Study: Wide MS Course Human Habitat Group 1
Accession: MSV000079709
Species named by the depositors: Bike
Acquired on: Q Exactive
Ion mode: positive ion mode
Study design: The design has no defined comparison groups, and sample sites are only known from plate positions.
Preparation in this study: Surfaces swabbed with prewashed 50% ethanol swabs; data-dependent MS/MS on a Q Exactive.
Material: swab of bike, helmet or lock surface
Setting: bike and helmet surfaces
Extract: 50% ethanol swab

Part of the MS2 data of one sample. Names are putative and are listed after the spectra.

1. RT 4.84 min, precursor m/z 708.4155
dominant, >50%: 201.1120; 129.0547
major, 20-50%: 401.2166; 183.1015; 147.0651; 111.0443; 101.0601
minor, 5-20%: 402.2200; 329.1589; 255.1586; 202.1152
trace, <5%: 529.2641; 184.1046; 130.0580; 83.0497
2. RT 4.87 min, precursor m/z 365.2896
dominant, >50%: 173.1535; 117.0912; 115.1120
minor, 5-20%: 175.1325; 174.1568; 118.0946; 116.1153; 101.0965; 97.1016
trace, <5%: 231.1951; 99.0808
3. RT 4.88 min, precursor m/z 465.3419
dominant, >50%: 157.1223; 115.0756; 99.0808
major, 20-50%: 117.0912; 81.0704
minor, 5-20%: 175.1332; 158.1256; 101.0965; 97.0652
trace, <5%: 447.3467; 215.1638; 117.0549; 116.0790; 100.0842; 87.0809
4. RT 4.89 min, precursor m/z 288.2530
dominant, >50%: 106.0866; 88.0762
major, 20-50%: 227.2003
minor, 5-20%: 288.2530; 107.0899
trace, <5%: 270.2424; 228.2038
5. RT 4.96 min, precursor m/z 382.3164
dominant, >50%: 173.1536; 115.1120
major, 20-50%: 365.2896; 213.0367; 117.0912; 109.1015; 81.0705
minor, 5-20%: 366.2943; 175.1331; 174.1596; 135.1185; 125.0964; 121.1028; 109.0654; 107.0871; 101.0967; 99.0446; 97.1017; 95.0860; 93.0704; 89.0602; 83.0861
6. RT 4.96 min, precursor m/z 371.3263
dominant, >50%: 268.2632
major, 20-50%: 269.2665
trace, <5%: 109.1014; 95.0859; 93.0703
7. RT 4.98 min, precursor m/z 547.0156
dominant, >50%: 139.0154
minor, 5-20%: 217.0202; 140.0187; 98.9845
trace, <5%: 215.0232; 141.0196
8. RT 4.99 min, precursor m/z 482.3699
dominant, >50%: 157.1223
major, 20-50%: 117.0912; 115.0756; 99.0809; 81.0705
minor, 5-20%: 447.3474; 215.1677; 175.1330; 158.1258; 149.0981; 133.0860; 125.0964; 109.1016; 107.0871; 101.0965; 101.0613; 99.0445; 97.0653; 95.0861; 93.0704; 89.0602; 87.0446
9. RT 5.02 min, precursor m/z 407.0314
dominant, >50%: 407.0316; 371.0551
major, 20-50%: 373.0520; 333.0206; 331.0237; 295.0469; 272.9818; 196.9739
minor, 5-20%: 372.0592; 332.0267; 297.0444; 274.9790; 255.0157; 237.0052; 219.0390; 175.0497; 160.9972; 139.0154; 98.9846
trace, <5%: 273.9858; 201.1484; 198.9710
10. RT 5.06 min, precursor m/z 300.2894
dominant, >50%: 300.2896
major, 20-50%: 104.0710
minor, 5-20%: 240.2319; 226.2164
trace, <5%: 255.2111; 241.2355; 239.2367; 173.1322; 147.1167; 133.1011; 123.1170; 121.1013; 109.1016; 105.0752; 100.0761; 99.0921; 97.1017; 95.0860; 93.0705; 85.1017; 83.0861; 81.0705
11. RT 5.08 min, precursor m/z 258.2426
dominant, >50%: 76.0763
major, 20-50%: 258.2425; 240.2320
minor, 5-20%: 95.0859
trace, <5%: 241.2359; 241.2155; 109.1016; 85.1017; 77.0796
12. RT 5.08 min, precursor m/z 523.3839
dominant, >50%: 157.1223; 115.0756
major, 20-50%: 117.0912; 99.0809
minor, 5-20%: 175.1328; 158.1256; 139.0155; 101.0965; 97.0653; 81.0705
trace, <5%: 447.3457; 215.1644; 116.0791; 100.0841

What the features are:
1 (708.4155): Ion C34H62NO14+, likely [M+NH4]+ of C34H58O14; structure open. Estimated probability 0.91.
Chance of each structure for C34H58O14 [M+NH4]+: O=C(CCCCC(=O)OCCCCOC(=O)CCCCC(=O)OCCCCOC(=O)CCCCC(=O)OCCCCO)OCCCCO (in silico) (0.14) | something else (0.86)
Peak assignments: 83.0497 C5H7O+ | 101.0601 C5H9O2+ | 111.0443 C6H7O2+ | 129.0547 C6H9O3+ | 147.0651 C6H11O4+ | 183.1015 C10H15O3+ | 201.1120 C10H17O4+ | 255.1586 C14H23O4+ | 329.1589 C16H25O7+ | 401.2166 C20H33O8+
2 (365.2896): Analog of PPG (5) (CC(O)COC(C)COC(C)COC(C)COC(C)CO); mass difference +56.0626, +C4H8. Formula C19H40O6, [M+H]+. The link is tentative.
Peak assignments: 99.0808 C6H11O+ | 115.1120 C7H15O+ | 117.0912 C6H13O2+ | 173.1535 C10H21O2+ | 175.1325 C9H19O3+ | 231.1951 C13H27O3+
3 (465.3419): Ion C24H49O8+, likely [M+H]+ of C24H48O8; structure open. Estimated probability 0.90.
Chance of each structure for C24H48O8 [M+H]+: C=CCOCC(C)OCC(C)OCC(C)OCC(C)OCC(C)OCC(C)OCC(C)O (in silico) (0.16) | CCC(C)(C)C(=O)OCC(C)OCC(C)OCC(C)OCC(C)OCC(C)OCC(C)O (0.03) | something else (0.81)
Peak assignments: 81.0704 C6H9+ | 97.0652 C6H9O+ | 99.0808 C6H11O+ | 101.0965 C6H13O+ | 115.0756 C6H11O2+ | 117.0549 C5H9O3+ | 117.0912 C6H13O2+ | 157.1223 C9H17O2+ | 175.1332 C9H19O3+ | 215.1638 C12H23O3+
4 (288.2530): Lauryl diethanolamide, CCCCCCCCCCCC(=O)N(CCO)CCO or a close isomer (C16H33NO3, [M+H]+). Class: Fatty Acyls. Estimated probability 0.99.
Chance of each structure for C16H33NO3 [M+H]+: Lauryl diethanolamide, CCCCCCCCCCCC(=O)N(CCO)CCO (0.16) | something else (0.84)
Peak assignments: 88.0762 C4H10NO+ | 106.0866 C4H12NO2+ | 227.2003 C14H27O2+ loss of C2H7NO | 288.2530 C16H34NO3+ precursor
5 (382.3164): Ion C19H44NO6+, likely [M+NH4]+ of C19H40O6; structure open. Class: Organooxygen compounds.
Chance of each structure for C19H40O6 [M+NH4]+: 5,8,11,14-tetramethyl-4,7,10,13,16-pentaoxaicosan-2-ol, CCCCOCC(C)OCC(C)OCC(C)OCC(C)OCC(C)O (0.07) | CCCCOC(C)COC(C)COC(C)COC(C)COC(C)CO (0.04) | something else (0.89)
Peak assignments: 81.0705 C6H9+ | 83.0861 C6H11+ | 89.0602 C4H9O2+ | 93.0704 C7H9+ | 95.0860 C7H11+ | 97.1017 C7H13+ | 99.0446 C5H7O2+ | 101.0967 C6H13O+ | 109.0654 C7H9O+ | 109.1015 C8H13+ | 115.1120 C7H15O+ | 117.0912 C6H13O2+ | 125.0964 C8H13O+ | 173.1536 C10H21O2+ | 175.1331 C9H19O3+ | 365.2896 C19H41O6+ loss of NH3
6 (371.3263): Composition C21H43N2O3+; not identified further. Class: Carboxylic acids and derivatives.
Peak assignments: 93.0703 C7H9+ | 268.2632 C17H34NO+
7 (547.0156): Unknown.
8 (482.3699): Ion C24H52NO8+, likely [M+NH4]+ of C24H48O8; structure open.
Peak assignments: 81.0705 C6H9+ | 87.0446 C4H7O2+ | 89.0602 C4H9O2+ | 93.0704 C7H9+ | 95.0861 C7H11+ | 97.0653 C6H9O+ | 99.0445 C5H7O2+ | 99.0809 C6H11O+ | 101.0965 C6H13O+ | 109.1016 C8H13+ | 115.0756 C6H11O2+ | 117.0912 C6H13O2+ | 125.0964 C8H13O+ | 133.0860 C6H13O3+ | 157.1223 C9H17O2+ | 175.1330 C9H19O3+
9 (407.0314): Ion C12H24Cl3NaO5P+, likely [M+Na]+ of C12H24Cl3O5P; structure open. Class: Organic phosphoric acids and derivatives.
Peak assignments: 371.0551 C12H23Cl2NaO5P+ loss of HCl | 407.0316 C12H24Cl3NaO5P+ precursor
10 (300.2894): Composition C18H38NO2+; not identified further. Estimated probability 1.00.
Peak assignments: 81.0705 C6H9+ | 83.0861 C6H11+ | 85.1017 C6H13+ | 93.0705 C7H9+ | 95.0860 C7H11+ | 97.1017 C7H13+ | 100.0761 C5H10NO+ | 104.0710 C4H10NO2+ | 109.1016 C8H13+ | 123.1170 C9H15+ | 133.1011 C10H13+ | 147.1167 C11H15+ | 226.2164 C14H28NO+ loss of C4H10O | 239.2367 C16H31O+ loss of C2H7NO | 240.2319 C15H30NO+ loss of C3H8O | 300.2896 C18H38NO2+ precursor
11 (258.2426): [M+H]+ of Lauric isopropanolamide (C15H31NO2); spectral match. CCCCCCCCCCCC(=O)NCC(C)O Chain, branch and double-bond positions are not determined.
Peak assignments: 76.0763 C3H10NO+ | 85.1017 C6H13+ | 95.0859 C7H11+ | 109.1016 C8H13+ | 240.2320 C15H30NO+ loss of H2O | 241.2155 C15H29O2+ loss of NH3 | 258.2425 C15H32NO2+ precursor
12 (523.3839): Composition C27H55O9+; not identified further. Another ion of the same compound would help confirm this.
Peak assignments: 81.0705 C6H9+ | 97.0653 C6H9O+ | 99.0809 C6H11O+ | 101.0965 C6H13O+ | 115.0756 C6H11O2+ | 117.0912 C6H13O2+ | 157.1223 C9H17O2+ | 175.1328 C9H19O3+
